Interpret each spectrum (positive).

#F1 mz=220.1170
picco 85.063: 2, picco 90.054: 29 = C3H8NO2+, picco 98.022: 2, picco 103.075: 3 = C5H11O2+ from *C(O)C(C)(C)CO, picco 116.033: 4, picco 124.073: 4, picco 142.087: 1 = C7H12NO2+, picco 166.087: 1 = C9H12NO2+, picco 174.113: 1 = C8H16NO3+, picco 184.097: 17 = C9H14NO3+, picco 185.100: 1, picco 202.107: 28 = C9H16NO4+, picco 203.111: 3, picco 220.117: 100 = C9H18NO5+ (precursor)
-> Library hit: pantothenic acid; C9H17NO5; [M+H]+; CC(C)(CO)C(O)C(=O)NCCC(=O)O. tR 51 s.

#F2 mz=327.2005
picco 89.059: 100 = C4H9O2+ from *CCOCCO, picco 90.063: 5, picco 133.085: 86 = C6H13O3+ from *CCOCCOCCO, picco 134.090: 7, picco 177.111: 40, picco 221.138: 6 = C10H21O5+ from *CCOCCOCCOCCOCCO, picco 239.148: 5 = C10H23O6+ from *OCCOCCOCCOCCOCCO, picco 283.174: 9 = C12H27O7+, picco 327.200: 93 = C14H31O8+ (precursor)
-> [M+H]+ of C14H30O8: heptaethylene glycol, OCCOCCOCCOCCOCCOCCOCCO. tR 140 s.
Candidates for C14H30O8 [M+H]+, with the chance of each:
  heptaethylene glycol, OCCOCCOCCOCCOCCOCCOCCO 96%
  other 4%

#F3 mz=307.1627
picco 124.075: 7 = C7H10NO+, picco 126.093: 8, picco 136.074: 46, picco 138.091: 30 = C8H12NO+, picco 152.069: 25, picco 164.070: 100 = C9H10NO2+, picco 166.085: 19 = C9H12NO2+, picco 170.083: 17 = C11H10N2+•, picco 182.080: 51 = C9H12NO3+, picco 188.100: 10, picco 289.156: 12, picco 291.169: 23, picco 305.141: 6, picco 307.164: 33 = C16H23N2O4+ (precursor)
-> Ion formula C16H23N2O4+; adduct and structure open. tR 180 s.

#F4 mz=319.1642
picco 124.076: 6 = C7H10NO+, picco 134.060: 11 = C8H8NO+, picco 148.075: 70 = C9H10NO+, picco 149.079: 6, picco 166.085: 100 = C9H12NO2+, picco 167.089: 9, picco 176.070: 10 = C10H10NO2+, picco 194.079: 59, picco 195.083: 7, picco 273.159: 32 = C16H21N2O2+, picco 291.168: 20 = C16H23N2O3+, picco 301.154: 47 = C17H21N2O3+, picco 302.157: 13, picco 319.164: 52 = C17H23N2O4+ (precursor)
-> C17H23N2O4+; most likely C17H22N2O4 as [M+H]+. No structure assigned. tR 201 s.

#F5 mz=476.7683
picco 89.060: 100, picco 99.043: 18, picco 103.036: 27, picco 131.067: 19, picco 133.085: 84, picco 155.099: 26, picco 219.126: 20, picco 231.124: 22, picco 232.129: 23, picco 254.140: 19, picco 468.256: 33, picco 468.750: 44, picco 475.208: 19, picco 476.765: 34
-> Unassigned. tR 203 s.

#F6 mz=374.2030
picco 109.103: 11, picco 121.064: 23, picco 135.080: 30 = C9H11O+, picco 175.110: 10 = C10H13N3+•, picco 187.115: 13, picco 229.126: 10, picco 267.174: 15 = C19H23O+, picco 281.152: 18 = C17H19N3O+•, picco 291.167: 10 = C17H21F2N2+, picco 309.183: 100 = C19H23N3O+•, picco 310.190: 20 = C19H24N3O+, picco 337.173: 18, picco 355.116: 22, picco 355.190: 11
-> Formula only (level 4): C21H25F2N3O, [M+H]+. tR 205 s.

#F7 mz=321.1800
picco 83.085: 11 = C6H11+, picco 108.081: 28 = C7H10N+, picco 126.091: 28 = C7H12NO+, picco 136.075: 26 = C8H10NO+, picco 150.090: 46 = C9H12NO+, picco 168.101: 100 = C9H14NO2+, picco 169.105: 12, picco 178.086: 49 = C10H12NO2+, picco 196.096: 59 = C10H14NO3+, picco 275.176: 29 = C16H23N2O2+, picco 293.186: 33 = C16H25N2O3+, picco 303.169: 100 = C17H23N2O3+, picco 304.172: 16, picco 321.180: 83 = C17H25N2O4+ (precursor)
-> C17H25N2O4+; most likely C17H24N2O4 as [M+H]+. No structure assigned. tR 209 s.

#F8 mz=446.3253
picco 128.067: 6, picco 161.127: 3, picco 225.133: 3, picco 269.167: 3, picco 271.208: 3, picco 283.164: 3, picco 390.264: 4 = C23H36NO4+, picco 426.304: 13, picco 427.305: 7, picco 428.315: 100 = C27H42NO3+, picco 429.321: 31 = C27H43NO3+•, picco 430.333: 10, picco 444.204: 3, picco 446.327: 12 = C27H44NO4+ (precursor)
-> Ion formula C27H44NO4+; adduct and structure open. Class: Steroids and steroid derivatives. tR 238 s.

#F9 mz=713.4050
picco 121.064: 7 = C8H9O+, picco 135.080: 5 = C9H11O+, picco 147.080: 8 = C10H11O+, picco 173.095: 5 = C12H13O+, picco 203.142: 5 = C14H19O+, picco 225.126: 6 = C16H17O+, picco 253.157: 5 = C18H21O+, picco 265.157: 11 = C19H21O+, picco 293.189: 13 = C21H25O+, picco 311.200: 18 = C21H27O2+, picco 339.195: 74 = C22H27O3+, picco 340.198: 17, picco 357.205: 100 = C22H29O4+, picco 358.208: 24
-> Ion formula C44H57O8+; adduct and structure open. Class: Steroids and steroid derivatives. tR 248 s.

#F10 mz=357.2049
picco 121.064: 28 = C8H9O+, picco 135.079: 15 = C9H11O+, picco 147.080: 19 = C10H11O+, picco 173.096: 9 = C12H13O+, picco 177.125: 7, picco 225.126: 9 = C16H17O+, picco 253.158: 10 = C18H21O+, picco 265.157: 18 = C19H21O+, picco 293.189: 21 = C21H25O+, picco 311.199: 34 = C21H27O2+, picco 312.204: 7, picco 339.194: 100 = C22H27O3+, picco 340.197: 21, picco 357.205: 9 = C22H29O4+ (precursor)
-> Ion formula C22H29O4+; adduct and structure open. Class: Steroids and steroid derivatives. tR 249 s.

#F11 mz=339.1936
picco 109.101: 17 = C8H13+, picco 121.064: 67 = C8H9O+, picco 135.080: 28 = C9H11O+, picco 147.080: 74 = C10H11O+, picco 173.095: 15, picco 177.128: 17 = C12H17O+, picco 203.141: 18, picco 225.124: 26, picco 241.122: 16 = C16H17O2+, picco 253.156: 16, picco 265.160: 28, picco 293.187: 42, picco 311.198: 35 = C21H27O2+, picco 339.194: 100 = C22H27O3+ (precursor)
-> Ion formula C22H27O3+; adduct and structure open. tR 249 s.

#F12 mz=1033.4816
picco 185.096: 6 = C13H13O+, picco 231.097: 4, picco 245.117: 6 = C15H17O3+, picco 351.194: 8 = C23H27O3+, picco 361.179: 4 = C24H25O3+, picco 397.195: 5 = C31H25+, picco 421.200: 7 = C26H29O5+, picco 439.210: 12 = C26H31O6+, picco 457.226: 4 = C19H37O12+, picco 499.234: 8 = C28H35O8+, picco 517.243: 100 = C28H37O9+, picco 518.248: 30, picco 519.246: 8, picco 1033.480: 4 = C56H73O18+ (precursor)
-> Ion formula C56H73O18+; adduct and structure open. tR 258 s.

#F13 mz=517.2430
picco 185.095: 15 = C13H13O+, picco 199.113: 15, picco 245.117: 36 = C15H17O3+, picco 351.195: 17 = C23H27O3+, picco 361.179: 12, picco 379.189: 12 = C24H27O4+, picco 393.203: 11 = C25H29O4+, picco 397.201: 27 = C24H29O5+, picco 415.211: 22 = C24H31O6+, picco 421.198: 29 = C26H29O5+, picco 439.210: 55 = C26H31O6+, picco 440.210: 14, picco 457.219: 18 = C26H33O7+, picco 517.242: 100 = C28H37O9+ (precursor)
-> C28H37O9+; most likely C28H36O9 as [M+H]+. No structure assigned. tR 258 s.

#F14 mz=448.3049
picco 145.098: 11, picco 161.130: 13, picco 199.144: 8, picco 227.182: 7, picco 245.155: 8, picco 309.258: 39 = C23H33+, picco 310.264: 11, picco 337.253: 13 = C24H33O+, picco 355.263: 34 = C24H35O2+, picco 356.278: 11 = C20H38NO4+, picco 373.277: 13, picco 374.270: 11 = C23H36NO3+, picco 430.295: 23 = C26H40NO4+, picco 448.306: 100 = C26H42NO5+ (precursor)
-> Ion formula C26H42NO5+; adduct and structure open. Class: Steroids and steroid derivatives. tR 271 s.

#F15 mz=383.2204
picco 121.065: 21 = C8H9O+, picco 135.078: 16, picco 147.078: 14, picco 159.117: 8 = C12H15+, picco 173.094: 23, picco 225.125: 10, picco 267.171: 7, picco 319.204: 35 = C23H27O+, picco 320.209: 8, picco 337.215: 100 = C23H29O2+, picco 338.224: 20 = C23H30O2+•, picco 347.199: 13 = C24H27O2+, picco 365.211: 33 = C24H29O3+, picco 383.224: 14 = C24H31O4+ (precursor)
-> Ion formula C24H31O4+; adduct and structure open. Class: Steroids and steroid derivatives. tR 272 s.
Candidates, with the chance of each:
  CC(C=CC(=O)O)C1CCC2C3C(O)CC4=CC(=O)C=CC4(C)C3CC(O)C12C as [M+H-H2O]+ 10%
  CC(C=CC(=O)O)C1CCC2C3CCC4=CC(=O)C=CC4(C)C3CC(=O)C12C as [M+H]+ (in silico) 9%
  other 81%

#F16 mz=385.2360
picco 121.064: 20, picco 135.080: 19 = C9H11O+, picco 145.100: 12 = C11H13+, picco 147.079: 23, picco 159.079: 10, picco 161.096: 11 = C11H13O+, picco 171.080: 14 = C12H11O+, picco 173.095: 20 = C12H13O+, picco 321.220: 20 = C23H29O+, picco 349.214: 27 = C24H29O2+, picco 367.227: 100 = C24H31O3+, picco 368.228: 21, picco 383.167: 43, picco 385.236: 12 = C24H33O4+ (precursor)
-> Ion formula C24H33O4+; adduct and structure open. tR 276 s.

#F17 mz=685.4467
picco 121.064: 23 = C8H9O+, picco 135.116: 10 = C10H15+, picco 147.079: 6 = C10H11O+, picco 163.147: 5, picco 171.138: 11 = C10H19O2+, picco 267.173: 4 = C19H23O+, picco 269.190: 23 = C19H25O+, picco 270.192: 5, picco 297.220: 17 = C21H29O+, picco 298.220: 4, picco 307.206: 4, picco 325.214: 15 = C22H29O2+, picco 343.226: 100 = C22H31O3+, picco 344.229: 28
-> Ion formula C44H61O6+; adduct and structure open. Class: Steroids and steroid derivatives. tR 301 s.

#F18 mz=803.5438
picco 89.058: 4, picco 133.082: 7, picco 171.139: 15 = C10H19O2+, picco 241.184: 5, picco 310.254: 6, picco 355.259: 5 = C22H36NaO2+, picco 373.271: 4, picco 391.278: 10, picco 392.280: 8, picco 409.311: 3, picco 413.265: 100 = C24H38NaO4+, picco 414.268: 30, picco 431.280: 4, picco 803.548: 19 = C48H76NaO8+ (precursor)
-> Ion formula C48H76NaO8+; adduct and structure open. Class: Steroids and steroid derivatives. tR 304 s.

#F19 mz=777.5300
picco 147.116: 7 = C11H15+, picco 211.150: 4, picco 325.252: 39 = C23H33O+, picco 326.253: 7, picco 335.234: 4, picco 353.247: 20 = C24H33O2+, picco 354.248: 4, picco 371.256: 92 = C24H35O3+, picco 372.262: 26, picco 373.263: 6, picco 389.268: 100 = C24H37O4+, picco 390.270: 26, picco 391.272: 5, picco 445.221: 5 = C25H33O7+
-> Ion formula C48H73O8+; adduct and structure open. Class: Steroids and steroid derivatives. tR 307 s.

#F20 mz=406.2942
picco 107.086: 18 = C8H11+, picco 147.116: 45 = C11H15+, picco 149.131: 35 = C11H17+, picco 189.165: 18, picco 267.196: 25 = C16H27O3+, picco 307.240: 19 = C23H31+, picco 325.251: 80 = C23H33O+, picco 326.253: 22, picco 329.198: 34, picco 353.244: 19, picco 371.258: 100 = C24H35O3+, picco 389.266: 81 = C24H37O4+, picco 390.267: 25, picco 406.289: 26
-> C24H40NO4+; most likely C24H36O4 as [M+NH4]+. No structure assigned. Class: Steroids and steroid derivatives. tR 308 s.
Candidates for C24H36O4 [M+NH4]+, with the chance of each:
  3,12-Diketocholanic acid, CC(CCC(=O)O)C1CCC2C3CCC4CC(=O)CCC4(C)C3CC(=O)C12C 40%
  3,7-Diketocholanic acid, CC(CCC(=O)O)C1CCC2C3C(=O)CC4CC(=O)CCC4(C)C3CCC12C 3%
  other 57%

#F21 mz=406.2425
picco 79.054: 8 = C6H7+, picco 93.069: 17 = C7H9+, picco 99.082: 3, picco 107.084: 27 = C8H11+, picco 121.104: 11, picco 149.132: 100 = C11H17+, picco 150.134: 13, picco 189.163: 4, picco 267.191: 5, picco 269.173: 10 = C15H25O4+, picco 327.220: 3, picco 329.197: 33, picco 330.195: 6, picco 406.237: 6
-> C19H36NO8+; most likely C19H32O8 as [M+NH4]+. No structure assigned. Class: Carboxylic acids and derivatives. tR 312 s.

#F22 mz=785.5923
picco 155.085: 6 = C12H11+, picco 215.181: 11, picco 247.170: 10 = C16H23O2+, picco 339.265: 13, picco 355.260: 12 = C24H35O2+, picco 357.277: 100 = C24H37O2+, picco 358.281: 40, picco 375.285: 13, picco 449.265: 7, picco 723.319: 7, picco 761.416: 8, picco 762.437: 8, picco 783.341: 21, picco 785.593: 15 = C48H81O8+ (precursor)
-> Ion formula C48H81O8+; adduct and structure open. tR 322 s.

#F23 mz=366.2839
picco 89.059: 3, picco 199.168: 100 = C12H23O2+, picco 200.173: 14, picco 345.210: 3, picco 349.258: 10 = C18H37O6+
-> C18H40NO6+; most likely C18H36O6 as [M+NH4]+. No structure assigned. Class: Fatty Acyls. tR 334 s.
Candidates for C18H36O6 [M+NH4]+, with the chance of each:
  2-[2-[2-(2-hydroxyethoxy)ethoxy]ethoxy]ethyl decanoate, CCCCCCCCCC(=O)OCCOCCOCCOCCO 43%
  other 57%

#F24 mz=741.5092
picco 121.064: 33 = C8H9O+, picco 135.081: 4, picco 147.079: 8, picco 161.095: 6 = C11H13O+, picco 173.095: 4 = C12H13O+, picco 195.138: 4 = C12H19O2+, picco 201.164: 5 = C15H21+, picco 237.182: 5, picco 335.236: 7 = C24H31O+, picco 353.247: 12 = C24H33O2+, picco 354.247: 4, picco 371.257: 100 = C24H35O3+, picco 372.261: 22, picco 738.438: 8
-> Ion formula C48H69O6+; adduct and structure open. Class: Steroids and steroid derivatives. tR 339 s.

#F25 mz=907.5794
picco 171.136: 8, picco 177.106: 5, picco 215.127: 5 = C11H19O4+, picco 216.058: 4, picco 282.279: 10 = C18H36NO+, picco 283.286: 5, picco 313.271: 33 = C19H37O3+, picco 314.279: 10, picco 393.235: 7, picco 436.281: 6 = C21H43NO6P+, picco 454.294: 100, picco 455.295: 28, picco 905.583: 6, picco 907.576: 15 = C42H89N2O14P2+ (precursor)
-> Ion formula C42H89N2O14P2+; adduct and structure open. Class: Glycerophospholipids. tR 348 s.

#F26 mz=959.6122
picco 339.288: 48 = C21H39O3+, picco 340.288: 8, picco 462.299: 11, picco 480.309: 100, picco 481.312: 15, picco 482.306: 4 = C33H40NO2+, picco 716.154: 3, picco 822.102: 3, picco 859.479: 3, picco 925.988: 3, picco 955.461: 4, picco 957.356: 3, picco 958.095: 3, picco 959.599: 7 = C46H93N2O14P2+ (precursor)
-> Ion formula C46H93N2O14P2+; adduct and structure open. Class: Glycerophospholipids. tR 356 s.

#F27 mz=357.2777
picco 95.086: 8 = C7H11+, picco 119.086: 7 = C9H11+, picco 133.101: 11 = C10H13+, picco 135.117: 14 = C10H15+, picco 147.117: 19 = C11H15+, picco 148.120: 8, picco 163.143: 7, picco 175.148: 8 = C13H19+, picco 207.134: 6, picco 213.165: 9, picco 247.169: 8 = C16H23O2+, picco 261.189: 7, picco 339.269: 8 = C24H35O+, picco 357.277: 100 = C24H37O2+ (precursor)
-> Ion formula C24H37O2+; adduct and structure open. tR 382 s.

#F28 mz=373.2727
picco 119.085: 6 = C9H11+, picco 149.131: 8 = C11H17+, picco 173.134: 7, picco 177.164: 5 = C13H21+, picco 201.164: 6 = C15H21+, picco 213.166: 15, picco 215.176: 24, picco 259.169: 10 = C17H23O2+, picco 309.257: 57 = C23H33+, picco 310.257: 12, picco 337.254: 30 = C24H33O+, picco 355.261: 100 = C24H35O2+, picco 356.264: 24, picco 373.275: 15 = C24H37O3+ (precursor)
-> Ion formula C24H37O3+; adduct and structure open. Class: Steroids and steroid derivatives. tR 393 s.

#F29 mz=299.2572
picco 81.069: 11 = C6H9+, picco 83.086: 6 = C6H11+, picco 95.085: 8 = C7H11+, picco 97.101: 7 = C7H13+, picco 109.101: 5 = C8H13+, picco 123.117: 7 = C9H15+, picco 125.134: 5, picco 141.126: 29 = C9H17O+, picco 235.240: 5, picco 245.224: 15, picco 253.252: 22 = C17H33O+, picco 263.236: 17 = C18H31O+, picco 281.246: 17 = C18H33O2+, picco 299.257: 100 = C18H35O3+ (precursor)
-> Ion formula C18H35O3+; adduct and structure open. tR 396 s.

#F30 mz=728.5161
picco 89.060: 2, picco 117.091: 2, picco 133.085: 4 = C6H13O3+, picco 171.137: 100 = C10H19O2+, picco 172.140: 7, picco 215.162: 3, picco 216.168: 2, picco 255.231: 3, picco 589.353: 3, picco 665.382: 4, picco 725.413: 7, picco 728.518: 50 = C36H74NO13+ (precursor)
-> C36H74NO13+; most likely C36H70O13 as [M+NH4]+. No structure assigned. tR 420 s.
Candidates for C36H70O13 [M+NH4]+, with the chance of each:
  CCCCCCCC(=O)OCCOCCOCCOCCOCCOCCOCCOCCOCCOCCOC(=O)CCCCCCC 45%
  CCCCCCCC(=O)OCCOCCOCCOCCOCCOCCOCCOCCOCCOCCOC(=O)C(CC)CCCC 15%
  CCCCC(CC)C(=O)OCCOCCOCCOCCOCCOCCOCCOCCOCCOCCOC(=O)C(CC)CCCC 4%
  other 36%

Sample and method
Organism: Homo sapiens
MS platform: maXis impact HD
Method: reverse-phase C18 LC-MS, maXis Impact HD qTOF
Extract: 90% ethanol-water
Material: stool (fecal swab)
Dataset: American Gut Phase 1 - Metabolomics
